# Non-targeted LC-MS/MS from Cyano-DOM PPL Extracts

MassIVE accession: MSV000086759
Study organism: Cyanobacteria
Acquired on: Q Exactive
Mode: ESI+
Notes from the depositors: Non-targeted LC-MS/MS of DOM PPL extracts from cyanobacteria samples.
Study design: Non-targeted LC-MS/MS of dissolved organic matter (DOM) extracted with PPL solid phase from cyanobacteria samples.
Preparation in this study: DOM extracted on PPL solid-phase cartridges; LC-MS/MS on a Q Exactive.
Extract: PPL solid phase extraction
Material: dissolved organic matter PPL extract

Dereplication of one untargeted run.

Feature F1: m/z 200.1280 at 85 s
{"mz": [142.0863, 128.9508, 146.9613, 200.1277, 158.9613, 135.9453, 176.9718, 153.9559, 55.9346, 88.9686], "intensity": [100, 20, 16, 11, 9, 7, 6, 5, 4, 3], "annotation": ["C7H12NO2+", "", "", "C10H18NO3+ precursor", "", "", "", "", "", ""]}
ID: C10H18NO3+; most likely C10H17NO3 as [M+H]+. No structure assigned.

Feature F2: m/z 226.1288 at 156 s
{"mz": [112.0759, 111.0681, 161.9696, 117.9799, 163.0964, 103.0393, 209.1022, 208.0974, 208.0795, 87.0442], "intensity": [100, 55, 55, 42, 35, 27, 25, 25, 24, 20], "annotation": ["", "", "", "", "C7H15O4+", "C4H7O3+", "C8H17O6+", "", "", "C4H7O2+"]}
ID: Ion formula C8H20NO6+; adduct and structure open.

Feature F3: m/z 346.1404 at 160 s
{"mz": [346.1397, 214.0973, 102.0915, 286.1186, 273.1102, 328.1298, 189.9919, 123.1166, 287.1263, 300.1331], "intensity": [100, 27, 25, 17, 15, 12, 6, 6, 5, 4], "annotation": ["C17H20N3O5+ precursor", "C12H12N3O+", "C5H12NO+", "C15H16N3O3+", "C14H15N3O3+•", "C17H18N3O4+", "", "C9H15+", "", "C16H18N3O3+"]}
ID: C17H20N3O5+; most likely C17H19N3O5 as [M+H]+. No structure assigned.
Possible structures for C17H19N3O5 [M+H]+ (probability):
- O=C(O)CCN(CCC(=O)O)c1ccc2nc3n(c(=O)c2c1)CCC3 (in silico): 0.12
- not listed: 0.88

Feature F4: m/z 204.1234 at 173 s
{"mz": [141.0909, 169.0859, 187.0963, 109.0650, 81.0700, 127.0754, 145.0649, 123.0806, 151.0757, 138.0549], "intensity": [100, 88, 57, 34, 31, 18, 14, 14, 14, 13], "annotation": ["C8H13O2+", "C9H13O3+", "C9H15O4+", "", "C6H9+", "C7H11O2+", "", "", "C9H11O2+", ""]}
ID: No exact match. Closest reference: gamma-Octanolactone, CCCCC1CCC(=O)O1 ([M+NH4]+ 160.1332), shifted by +43.9898 (+CO2). Likely C9H14O4, observed as [M+NH4]+. The scaffold is a hypothesis.

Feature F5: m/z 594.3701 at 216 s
{"mz": [89.0599, 87.0442, 133.0859, 131.0702, 177.1120, 175.0965, 59.0494, 327.2012, 103.0757, 283.1744], "intensity": [100, 94, 74, 33, 25, 21, 14, 12, 11, 10], "annotation": ["C4H9O2+", "C4H7O2+", "C6H13O3+", "C6H11O3+", "C8H17O4+", "C8H15O4+", "C3H7O+", "C14H31O8+", "C5H11O2+", "C12H27O7+"]}
ID: C25H56NO14+; most likely C25H52O14 as [M+NH4]+. No structure assigned.

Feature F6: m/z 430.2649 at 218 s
{"mz": [127.0754, 130.1590, 89.0599, 395.2272, 133.0858, 157.0861, 103.0393, 413.2377, 87.0442, 201.1117], "intensity": [100, 65, 51, 45, 42, 34, 30, 19, 18, 16], "annotation": ["C7H11O2+", "", "C4H9O2+", "C18H35O9+", "C6H13O3+", "C8H13O3+", "C4H7O3+", "C18H37O10+", "C4H7O2+", "C10H17O4+"]}
ID: Ion formula C18H40NO10+; adduct and structure open.

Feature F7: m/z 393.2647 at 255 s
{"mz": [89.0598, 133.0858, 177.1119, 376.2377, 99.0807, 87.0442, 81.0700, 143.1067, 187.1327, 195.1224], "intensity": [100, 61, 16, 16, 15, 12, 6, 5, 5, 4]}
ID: Unassigned.

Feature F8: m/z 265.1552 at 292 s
{"mz": [265.1556, 126.0914, 182.9023, 180.1018, 95.0858, 81.0700, 152.0707, 98.0603, 109.1014, 69.0699], "intensity": [100, 76, 33, 24, 15, 13, 12, 11, 9, 7], "annotation": ["C14H21N2O3+ precursor", "C7H12NO+", "", "C10H14NO2+", "C7H11+", "C6H9+", "C8H10NO2+", "C5H8NO+", "C8H13+", "C5H9+"]}
ID: Ion formula C14H21N2O3+; adduct and structure open. This ion alone may not settle the call.

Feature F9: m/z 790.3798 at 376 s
{"mz": [105.0702, 121.0649, 387.1802, 267.1226, 147.0653, 69.0334, 129.0548, 93.0700, 89.0597], "intensity": [100, 40, 21, 8, 6, 6, 6, 4, 3], "annotation": ["C8H9+", "C8H9O+", "C22H27O6+", "C14H19O5+", "C6H11O4+", "C4H5O+", "C6H9O3+", "", ""]}
ID: C44H56NO12+; most likely C22H26O6 as [2M+NH4]+. No structure assigned. This ion alone may not settle the call.
